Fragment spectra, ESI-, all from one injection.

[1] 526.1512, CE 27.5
65.0032=4
65.9984=3
125.0395=2
145.0657=2
148.0401=4 [C8H6NO2-]
156.0816=4 [C11H10N-]
165.0068=6
171.0456=4 [C11H7O2-]
180.0815=3
184.0766=3
226.0876=7 [C14H12NO2-]
242.0824=3
250.0869=4
252.0666=3
268.0613=6 [C15H10NO4-]
269.0686=3
270.0773=7 [C15H12NO4-]
280.0624=6 [C16H10NO4-]
294.0775=7 [C17H12NO4-]
296.0561=6 [C16H10NO5-]
380.1308=2
398.1401=100 [C25H20NO4-]
399.1442=7
454.1292=3
Interpretation: Level 4: C30H25NO8 | [M-H]-.

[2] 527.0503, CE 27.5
59.0139=4
71.0138=14 [C3H3O2-]
79.9574=7
80.9652=8 [HO3S-]
85.0295=4 [C4H5O2-]
87.0087=2
96.9602=100 [HO4S-]
113.0245=10 [C5H5O3-]
115.0038=8 [C4H3O4-]
138.9708=8 [C2H3O5S-]
150.9709=3
157.0143=2
175.0249=18 [C6H7O6-]
210.9922=9 [C5H7O7S-]
243.0667=5 [C14H11O4-]
254.9817=76 [C6H7O9S-]
255.9847=2
256.9810=4
271.0612=16 [C15H11O5-]
447.0940=2
527.0480=6 [C21H19O14S- (precursor)]
Interpretation: Likely formula C21H20O14S ([M-H]-, ion C21H19O14S-).

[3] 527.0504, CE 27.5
61.9884=4
96.9600=2
185.0610=2
187.0401=4 [C11H7O3-]
213.0558=6 [C13H9O3-]
241.0028=3
241.0504=3
285.0406=100 [C15H9O6-]
286.0439=4
447.0933=6 [C21H19O11- (SO3 lost)]
527.0508=22 [C21H19O14S- (precursor)]
Interpretation: Likely formula C21H20O14S ([M-H]-, ion C21H19O14S-). Class: Flavonoids.

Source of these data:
Organism listed for the study: Scutellaria barbata
Acquired on: Q Exactive
Dataset: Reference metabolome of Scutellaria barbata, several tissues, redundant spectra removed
